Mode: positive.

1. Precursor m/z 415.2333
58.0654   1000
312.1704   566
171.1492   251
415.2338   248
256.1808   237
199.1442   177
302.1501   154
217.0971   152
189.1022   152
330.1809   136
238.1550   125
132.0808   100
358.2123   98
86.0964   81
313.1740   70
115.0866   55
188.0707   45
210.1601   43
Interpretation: Level 2: Tentoxin | C22H30N4O4 | [M+H]+ | CC(C)CC1NC(=O)C(C)N(C)C(=O)CNC(=O)C(=Cc2ccccc2)N(C)C1=O Stereochemistry is not determined. Compound class: Organic acids and derivatives / Carboxylic acids and derivatives. It comes off at 4.5 min.
Peak formulas, by exact mass: 58.0654: C3H8N+ | 86.0964: C5H12N+ | 115.0866: C5H11N2O+ | 132.0808: C9H10N+ | 171.1492: C9H19N2O+ | 188.0707: C11H10NO2+ | 189.1022: C11H13N2O+ | 199.1442: C10H19N2O2+ | 210.1601: C11H20N3O+ | 217.0971: C12H13N2O2+ | 238.1550: C12H20N3O2+ | 256.1808: C16H22N3+ | 302.1501: C16H20N3O3+ | 312.1704: C18H22N3O2+ | 330.1809: C18H24N3O3+ (C4H7NO lost) | 358.2123: C20H28N3O3+ (C2H3NO lost) | 415.2338: C22H31N4O4+ (precursor)

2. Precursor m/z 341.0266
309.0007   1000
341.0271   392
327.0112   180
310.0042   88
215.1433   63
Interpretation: Likely formula C15H10O8 ([M+Na]+, ion C15H10NaO8+). It comes off at 4.6 min.
Peak formulas, by exact mass: 327.0112: C14H8NaO8+ (CH2 lost) | 341.0271: C15H10NaO8+ (precursor)
Chance of each structure for C15H10O8 [M+Na]+: Lateropyrone, COC(=O)c1oc(=O)c2c(O)c3c(=O)cc(C)oc3cc2c1O: 0.24 | 4-O-Carbomethoxylamellicolic anhydride, COC(=O)c1c(O)c2c3c(c(O)cc(O)c3c1C)C(=O)OC2=O: 0.15 | none of these: 0.61

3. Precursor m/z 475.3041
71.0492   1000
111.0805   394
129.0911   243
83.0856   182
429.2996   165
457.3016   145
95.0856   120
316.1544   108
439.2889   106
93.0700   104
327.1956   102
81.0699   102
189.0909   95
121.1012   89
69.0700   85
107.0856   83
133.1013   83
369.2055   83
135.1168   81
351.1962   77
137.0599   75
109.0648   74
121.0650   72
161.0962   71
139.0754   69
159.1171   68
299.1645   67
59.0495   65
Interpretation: Composition C28H43O6+; not identified further. It comes off at 4.6 min.
Peak formulas, by exact mass: 59.0495: C3H7O+ | 69.0700: C5H9+ | 71.0492: C4H7O+ | 81.0699: C6H9+ | 83.0856: C6H11+ | 93.0700: C7H9+ | 95.0856: C7H11+ | 107.0856: C8H11+ | 109.0648: C7H9O+ | 111.0805: C7H11O+ | 121.0650: C8H9O+ | 121.1012: C9H13+ | 129.0911: C7H13O2+ | 133.1013: C10H13+ | 135.1168: C10H15+ | 137.0599: C8H9O2+ | 139.0754: C8H11O2+ | 159.1171: C12H15+ | 161.0962: C11H13O+ | 189.0909: C12H13O2+ | 299.1645: C19H23O3+ | 327.1956: C21H27O3+ | 429.2996: C27H41O4+ (CH2O2 lost)

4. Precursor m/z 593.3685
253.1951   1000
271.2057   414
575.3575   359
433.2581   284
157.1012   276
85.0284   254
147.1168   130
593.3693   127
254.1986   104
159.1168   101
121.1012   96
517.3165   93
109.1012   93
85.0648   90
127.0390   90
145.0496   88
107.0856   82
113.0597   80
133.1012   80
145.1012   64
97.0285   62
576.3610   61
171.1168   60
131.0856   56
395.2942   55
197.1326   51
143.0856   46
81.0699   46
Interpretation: Composition C33H53O9+; not identified further. Class: Steroids and steroid derivatives. It comes off at 4.6 min.
Peak formulas, by exact mass: 81.0699: C6H9+ | 85.0284: C4H5O2+ | 85.0648: C5H9O+ | 97.0285: C5H5O2+ | 107.0856: C8H11+ | 109.1012: C8H13+ | 113.0597: C6H9O2+ | 121.1012: C9H13+ | 127.0390: C6H7O3+ | 131.0856: C10H11+ | 133.1012: C10H13+ | 143.0856: C11H11+ | 145.0496: C6H9O4+ | 145.1012: C11H13+ | 147.1168: C11H15+ | 157.1012: C12H13+ | 159.1168: C12H15+ | 171.1168: C13H15+ | 197.1326: C15H17+ | 253.1951: C19H25+ | 271.2057: C19H27O+ | 395.2942: C27H39O2+ | 433.2581: C25H37O6+ | 517.3165: C30H45O7+ (C3H8O2 lost) | 575.3575: C33H51O8+ (H2O lost) | 593.3693: C33H53O9+ (precursor)

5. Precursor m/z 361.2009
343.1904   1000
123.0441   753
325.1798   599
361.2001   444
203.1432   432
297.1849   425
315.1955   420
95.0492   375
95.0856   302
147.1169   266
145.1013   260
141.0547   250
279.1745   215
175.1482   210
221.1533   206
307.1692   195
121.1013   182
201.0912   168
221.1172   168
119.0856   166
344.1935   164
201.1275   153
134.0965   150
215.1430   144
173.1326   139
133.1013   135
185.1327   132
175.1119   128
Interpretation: Composition C21H29O5+; not identified further. Class: Prenol lipids. It comes off at 4.6 min.
Peak formulas, by exact mass: 95.0492: C6H7O+ | 95.0856: C7H11+ | 119.0856: C9H11+ | 121.1013: C9H13+ | 123.0441: C7H7O2+ | 133.1013: C10H13+ | 141.0547: C7H9O3+ | 145.1013: C11H13+ | 147.1169: C11H15+ | 173.1326: C13H17+ | 175.1119: C12H15O+ | 175.1482: C13H19+ | 185.1327: C14H17+ | 201.0912: C13H13O2+ | 201.1275: C14H17O+ | 203.1432: C14H19O+ | 215.1430: C15H19O+ | 221.1172: C13H17O3+ | 221.1533: C14H21O2+ | 279.1745: C20H23O+ (CH6O4 lost) | 297.1849: C20H25O2+ (CH2O2 + H2O lost) | 307.1692: C21H23O2+ (3 H2O lost) | 315.1955: C20H27O3+ (CH2O2 lost) | 325.1798: C21H25O3+ (2 H2O lost) | 343.1904: C21H27O4+ (H2O lost) | 361.2001: C21H29O5+ (precursor)

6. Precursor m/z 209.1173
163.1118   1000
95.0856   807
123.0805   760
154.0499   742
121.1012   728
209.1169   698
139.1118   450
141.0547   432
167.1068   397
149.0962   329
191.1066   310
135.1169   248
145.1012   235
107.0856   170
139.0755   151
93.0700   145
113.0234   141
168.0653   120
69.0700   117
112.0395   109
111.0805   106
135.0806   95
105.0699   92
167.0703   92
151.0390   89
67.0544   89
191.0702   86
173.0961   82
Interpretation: Composition C12H17O3+; not identified further. It comes off at 4.7 min.
Peak formulas, by exact mass: 67.0544: C5H7+ | 69.0700: C5H9+ | 93.0700: C7H9+ | 95.0856: C7H11+ | 105.0699: C8H9+ | 107.0856: C8H11+ | 111.0805: C7H11O+ (C5H6O2 lost) | 113.0234: C5H5O3+ (C7H12 lost) | 121.1012: C9H13+ (C3H4O3 lost) | 123.0805: C8H11O+ (C4H6O2 lost) | 135.0806: C9H11O+ (C3H6O2 lost) | 135.1169: C10H15+ (C2H2O3 lost) | 139.0755: C8H11O2+ (C4H6O lost) | 139.1118: C9H15O+ (C3H2O2 lost) | 141.0547: C7H9O3+ (C5H8 lost) | 145.1012: C11H13+ (CH2O2 + H2O lost) | 149.0962: C10H13O+ (C2H4O2 lost) | 151.0390: C8H7O3+ (C4H10 lost) | 163.1118: C11H15O+ (CH2O2 lost) | 167.0703: C9H11O3+ (C3H6 lost) | 167.1068: C10H15O2+ (C2H2O lost) | 173.0961: C12H13O+ (2 H2O lost) | 191.1066: C12H15O2+ (H2O lost) | 209.1169: C12H17O3+ (precursor)

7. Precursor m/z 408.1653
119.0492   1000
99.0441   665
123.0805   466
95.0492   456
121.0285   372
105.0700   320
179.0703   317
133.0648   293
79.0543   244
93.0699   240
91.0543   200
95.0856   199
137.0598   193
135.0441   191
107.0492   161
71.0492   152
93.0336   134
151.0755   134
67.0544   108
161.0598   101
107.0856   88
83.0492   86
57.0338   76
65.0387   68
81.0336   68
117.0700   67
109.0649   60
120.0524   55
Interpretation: Likely formula C20H22O8 ([M+NH4]+, ion C20H26NO8+). It comes off at 4.7 min.
Peak formulas, by exact mass: 57.0338: C3H5O+ | 65.0387: C5H5+ | 67.0544: C5H7+ | 71.0492: C4H7O+ | 79.0543: C6H7+ | 81.0336: C5H5O+ | 83.0492: C5H7O+ | 91.0543: C7H7+ | 93.0336: C6H5O+ | 93.0699: C7H9+ | 95.0492: C6H7O+ | 95.0856: C7H11+ | 99.0441: C5H7O2+ | 105.0700: C8H9+ | 107.0492: C7H7O+ | 107.0856: C8H11+ | 109.0649: C7H9O+ | 117.0700: C9H9+ | 119.0492: C8H7O+ | 121.0285: C7H5O2+ | 123.0805: C8H11O+ | 133.0648: C9H9O+ | 135.0441: C8H7O2+ | 137.0598: C8H9O2+ | 151.0755: C9H11O2+ | 161.0598: C10H9O2+ | 179.0703: C10H11O3+

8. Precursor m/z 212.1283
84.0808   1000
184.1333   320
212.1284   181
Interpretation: Composition C11H18NO3+; not identified further. It comes off at 4.7 min.
Peak formulas, by exact mass: 84.0808: C5H10N+ | 184.1333: C10H18NO2+ (CO lost) | 212.1284: C11H18NO3+ (precursor)

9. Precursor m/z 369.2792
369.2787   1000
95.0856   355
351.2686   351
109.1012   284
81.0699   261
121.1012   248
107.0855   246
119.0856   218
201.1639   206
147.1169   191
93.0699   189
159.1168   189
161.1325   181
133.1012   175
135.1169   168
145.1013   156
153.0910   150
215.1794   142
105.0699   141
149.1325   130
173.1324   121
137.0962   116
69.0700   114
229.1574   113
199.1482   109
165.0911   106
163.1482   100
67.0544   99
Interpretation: Composition C25H37O2+; not identified further. It comes off at 4.5 min.
Peak formulas, by exact mass: 67.0544: C5H7+ | 69.0700: C5H9+ | 81.0699: C6H9+ | 93.0699: C7H9+ | 95.0856: C7H11+ | 105.0699: C8H9+ | 107.0855: C8H11+ | 109.1012: C8H13+ | 119.0856: C9H11+ | 121.1012: C9H13+ | 133.1012: C10H13+ | 135.1169: C10H15+ | 137.0962: C9H13O+ | 145.1013: C11H13+ | 147.1169: C11H15+ | 149.1325: C11H17+ | 153.0910: C9H13O2+ | 159.1168: C12H15+ | 161.1325: C12H17+ | 163.1482: C12H19+ | 165.0911: C10H13O2+ | 173.1324: C13H17+ | 199.1482: C15H19+ | 201.1639: C15H21+ | 215.1794: C16H23+ | 351.2686: C25H35O+ (H2O lost) | 369.2787: C25H37O2+ (precursor)

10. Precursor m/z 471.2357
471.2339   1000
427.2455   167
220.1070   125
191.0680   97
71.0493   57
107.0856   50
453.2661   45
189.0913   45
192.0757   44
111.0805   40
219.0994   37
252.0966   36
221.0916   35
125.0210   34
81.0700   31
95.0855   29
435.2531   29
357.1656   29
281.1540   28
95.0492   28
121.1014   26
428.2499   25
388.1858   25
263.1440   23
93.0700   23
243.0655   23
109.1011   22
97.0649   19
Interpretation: Likely formula C25H36O7 ([M+Na]+, ion C25H36NaO7+). It comes off at 4.7 min.
Peak formulas, by exact mass: 71.0493: C4H7O+ | 81.0700: C6H9+ | 93.0700: C7H9+ | 95.0492: C6H7O+ | 95.0855: C7H11+ | 97.0649: C6H9O+ | 107.0856: C8H11+ | 109.1011: C8H13+ | 111.0805: C7H11O+ | 121.1014: C9H13+ | 125.0210: C4H6NaO3+ | 189.0913: C12H13O2+ | 191.0680: C9H12NaO3+ | 219.0994: C11H16NaO3+ | 243.0655: C14H11O4+ | 281.1540: C19H21O2+ | 388.1858: C20H29NaO6+• | 427.2455: C24H36NaO5+ (CO2 lost) | 471.2339: C25H36NaO7+ (precursor)

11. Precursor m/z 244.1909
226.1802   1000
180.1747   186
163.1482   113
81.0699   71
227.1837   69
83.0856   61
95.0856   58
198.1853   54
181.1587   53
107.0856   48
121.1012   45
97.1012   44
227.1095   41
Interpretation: Likely formula C13H25NO3 ([M+H]+, ion C13H26NO3+). Class: Fatty Acyls. It comes off at 4.5 min.
Peak formulas, by exact mass: 81.0699: C6H9+ | 83.0856: C6H11+ | 95.0856: C7H11+ | 97.1012: C7H13+ | 107.0856: C8H11+ | 121.1012: C9H13+ | 163.1482: C12H19+ (CH7NO3 lost) | 180.1747: C12H22N+ (CH2O2 + H2O lost) | 181.1587: C12H21O+ (CH5NO2 lost) | 198.1853: C12H24NO+ (CH2O2 lost) | 226.1802: C13H24NO2+ (H2O lost)
Chance of each structure for C13H25NO3 [M+H]+: 13-amino-13-oxotridecanoic acid, NC(=O)CCCCCCCCCCCC(=O)O (in silico): 0.21 | none of these: 0.79

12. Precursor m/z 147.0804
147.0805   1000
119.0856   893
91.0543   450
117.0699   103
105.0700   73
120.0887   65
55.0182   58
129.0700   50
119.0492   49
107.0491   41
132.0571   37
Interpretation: Composition C10H11O+; not identified further. It comes off at 4.7 min.
Peak formulas, by exact mass: 55.0182: C3H3O+ (C7H8 lost) | 91.0543: C7H7+ (C3H4O lost) | 105.0700: C8H9+ (C2H2O lost) | 107.0491: C7H7O+ (C3H4 lost) | 117.0699: C9H9+ (CH2O lost) | 119.0492: C8H7O+ (C2H4 lost) | 119.0856: C9H11+ (CO lost) | 129.0700: C10H9+ (H2O lost) | 147.0805: C10H11O+ (precursor)

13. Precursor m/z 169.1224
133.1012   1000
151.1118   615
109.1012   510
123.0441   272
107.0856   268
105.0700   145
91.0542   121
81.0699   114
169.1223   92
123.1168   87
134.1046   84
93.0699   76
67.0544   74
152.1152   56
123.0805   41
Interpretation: Composition C10H17O2+; not identified further. It comes off at 4.5 min.
Peak formulas, by exact mass: 67.0544: C5H7+ | 81.0699: C6H9+ (C4H8O2 lost) | 91.0542: C7H7+ (C3H10O2 lost) | 93.0699: C7H9+ (C3H8O2 lost) | 105.0700: C8H9+ (C2H8O2 lost) | 107.0856: C8H11+ (C2H6O2 lost) | 109.1012: C8H13+ (C2H4O2 lost) | 123.0805: C8H11O+ (C2H6O lost) | 123.1168: C9H15+ (CH2O2 lost) | 133.1012: C10H13+ (2 H2O lost) | 151.1118: C10H15O+ (H2O lost) | 169.1223: C10H17O2+ (precursor)

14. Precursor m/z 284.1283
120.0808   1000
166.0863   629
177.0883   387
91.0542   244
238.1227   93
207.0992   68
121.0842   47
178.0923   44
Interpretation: [M+H]+ of C17H17NO3: O=C(Cc1ccccc1)NC(Cc1ccccc1)C(=O)O. Class: Carboxylic acids and derivatives. It comes off at 4.5 min.
Peak formulas, by exact mass: 91.0542: C7H7+ benzyl/tropylium | 120.0808: C8H10N+ phenylalanine immonium | 166.0863: C9H12NO2+ | 238.1227: C16H16NO+ (CH2O2 lost)
Chance of each structure for C17H17NO3 [M+H]+: O=C(Cc1ccccc1)NC(Cc1ccccc1)C(=O)O: 0.90 | none of these: 0.10

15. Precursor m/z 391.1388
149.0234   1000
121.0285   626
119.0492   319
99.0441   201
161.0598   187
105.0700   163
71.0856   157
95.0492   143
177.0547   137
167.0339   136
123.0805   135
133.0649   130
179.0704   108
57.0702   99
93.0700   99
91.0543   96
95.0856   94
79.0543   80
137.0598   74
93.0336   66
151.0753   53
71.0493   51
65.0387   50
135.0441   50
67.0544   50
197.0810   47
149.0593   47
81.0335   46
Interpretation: Composition C20H23O8+; not identified further. It comes off at 4.7 min.
Peak formulas, by exact mass: 57.0702: C4H9+ | 65.0387: C5H5+ | 67.0544: C5H7+ | 71.0493: C4H7O+ | 71.0856: C5H11+ | 79.0543: C6H7+ | 81.0335: C5H5O+ | 91.0543: C7H7+ | 93.0336: C6H5O+ | 93.0700: C7H9+ | 95.0492: C6H7O+ | 95.0856: C7H11+ | 99.0441: C5H7O2+ | 105.0700: C8H9+ | 119.0492: C8H7O+ | 121.0285: C7H5O2+ | 123.0805: C8H11O+ | 133.0649: C9H9O+ | 135.0441: C8H7O2+ | 137.0598: C8H9O2+ | 149.0234: C8H5O3+ | 149.0593: C9H9O2+ | 151.0753: C9H11O2+ | 161.0598: C10H9O2+ | 167.0339: C8H7O4+ | 177.0547: C10H9O3+ | 179.0704: C10H11O3+ | 197.0810: C10H13O4+

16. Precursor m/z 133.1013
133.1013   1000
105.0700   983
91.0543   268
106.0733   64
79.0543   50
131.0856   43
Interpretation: Composition C10H13+; not identified further. It comes off at 4.6 min.
Peak formulas, by exact mass: 79.0543: C6H7+ (C4H6 lost) | 91.0543: C7H7+ (C3H6 lost) | 105.0700: C8H9+ (C2H4 lost) | 133.1013: C10H13+ (precursor)

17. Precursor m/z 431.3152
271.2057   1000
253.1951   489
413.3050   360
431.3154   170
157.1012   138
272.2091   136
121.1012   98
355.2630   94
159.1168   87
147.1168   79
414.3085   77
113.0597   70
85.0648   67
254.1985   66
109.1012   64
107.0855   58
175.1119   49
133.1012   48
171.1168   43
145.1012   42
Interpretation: Composition C27H43O4+; not identified further. It comes off at 4.6 min.
Peak formulas, by exact mass: 85.0648: C5H9O+ | 107.0855: C8H11+ | 109.1012: C8H13+ | 113.0597: C6H9O2+ | 121.1012: C9H13+ | 133.1012: C10H13+ | 145.1012: C11H13+ | 147.1168: C11H15+ | 157.1012: C12H13+ | 159.1168: C12H15+ | 171.1168: C13H15+ | 175.1119: C12H15O+ | 253.1951: C19H25+ | 271.2057: C19H27O+ | 355.2630: C24H35O2+ (C3H8O2 lost) | 413.3050: C27H41O3+ (H2O lost) | 431.3154: C27H43O4+ (precursor)

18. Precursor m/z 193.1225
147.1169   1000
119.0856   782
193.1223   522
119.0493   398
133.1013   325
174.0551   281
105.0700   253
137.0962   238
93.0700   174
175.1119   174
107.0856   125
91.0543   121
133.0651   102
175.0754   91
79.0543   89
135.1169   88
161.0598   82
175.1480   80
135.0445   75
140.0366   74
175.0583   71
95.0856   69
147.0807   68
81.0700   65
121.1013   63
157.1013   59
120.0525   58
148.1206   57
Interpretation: Composition C12H17O2+; not identified further. It comes off at 4.7 min.
Peak formulas, by exact mass: 79.0543: C6H7+ | 81.0700: C6H9+ | 91.0543: C7H7+ | 93.0700: C7H9+ | 95.0856: C7H11+ (C5H6O2 lost) | 105.0700: C8H9+ (C4H8O2 lost) | 107.0856: C8H11+ (C4H6O2 lost) | 119.0493: C8H7O+ (C4H10O lost) | 119.0856: C9H11+ (C3H6O2 lost) | 121.1013: C9H13+ (C3H4O2 lost) | 133.0651: C9H9O+ (C3H8O lost) | 133.1013: C10H13+ (C2H4O2 lost) | 135.0445: C8H7O2+ (C4H10 lost) | 135.1169: C10H15+ (C2H2O2 lost) | 137.0962: C9H13O+ (C3H4O lost) | 147.0807: C10H11O+ (C2H6O lost) | 147.1169: C11H15+ (CH2O2 lost) | 157.1013: C12H13+ (2 H2O lost) | 175.1119: C12H15O+ (H2O lost) | 193.1223: C12H17O2+ (precursor)

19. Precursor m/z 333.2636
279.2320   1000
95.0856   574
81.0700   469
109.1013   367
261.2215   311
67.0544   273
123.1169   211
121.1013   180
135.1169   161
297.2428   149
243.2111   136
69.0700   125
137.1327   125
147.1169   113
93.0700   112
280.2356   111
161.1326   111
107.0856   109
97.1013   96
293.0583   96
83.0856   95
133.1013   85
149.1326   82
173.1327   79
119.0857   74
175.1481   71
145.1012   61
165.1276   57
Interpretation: Likely formula C18H36O5 ([M+H]+, ion C18H37O5+). It comes off at 4.6 min.
Peak formulas, by exact mass: 67.0544: C5H7+ | 69.0700: C5H9+ | 81.0700: C6H9+ | 83.0856: C6H11+ | 93.0700: C7H9+ | 95.0856: C7H11+ | 97.1013: C7H13+ | 107.0856: C8H11+ | 109.1013: C8H13+ | 119.0857: C9H11+ | 121.1013: C9H13+ | 123.1169: C9H15+ | 133.1013: C10H13+ | 135.1169: C10H15+ | 137.1327: C10H17+ | 145.1012: C11H13+ | 147.1169: C11H15+ | 149.1326: C11H17+ | 161.1326: C12H17+ | 165.1276: C11H17O+ | 173.1327: C13H17+ | 175.1481: C13H19+ | 243.2111: C18H27+ (H10O5 lost) | 261.2215: C18H29O+ (H8O4 lost) | 279.2320: C18H31O2+ (3 H2O lost) | 297.2428: C18H33O3+ (2 H2O lost)

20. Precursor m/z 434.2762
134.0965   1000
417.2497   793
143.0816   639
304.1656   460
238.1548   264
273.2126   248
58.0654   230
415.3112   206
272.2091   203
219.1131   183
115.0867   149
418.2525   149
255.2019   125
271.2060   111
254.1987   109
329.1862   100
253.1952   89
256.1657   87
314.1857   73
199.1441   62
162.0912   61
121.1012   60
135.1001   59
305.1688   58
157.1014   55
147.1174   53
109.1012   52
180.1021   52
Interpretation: Likely formula C22H32N4O4 ([M+NH4]+, ion C22H36N5O4+). Class: Carboxylic acids and derivatives. It comes off at 4.6 min.
Peak formulas, by exact mass: 58.0654: C3H8N+ | 109.1012: C8H13+ | 115.0867: C5H11N2O+ | 121.1012: C9H13+ | 134.0965: C9H12N+ | 143.0816: C6H11N2O2+ | 147.1174: C11H15+ | 157.1014: C12H13+ | 162.0912: C10H12NO+ | 180.1021: C10H14NO2+ | 199.1441: C10H19N2O2+ | 219.1131: C12H15N2O2+ | 238.1548: C12H20N3O2+ | 253.1952: C19H25+ | 256.1657: C12H22N3O3+ | 271.2060: C19H27O+ | 272.2091: C12H26N5O2+ | 304.1656: C16H22N3O3+ | 314.1857: C18H24N3O2+ | 329.1862: C19H25N2O3+ | 417.2497: C22H33N4O4+ (NH3 lost)

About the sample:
Species: Alternaria
Acquired on: Q Exactive
Extract: ethyl acetate
Material: fungal culture extract
Method: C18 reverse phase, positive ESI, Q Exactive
Time: 3 weeks
Project: Chemical and Genetic Fungal Diversity
MassIVE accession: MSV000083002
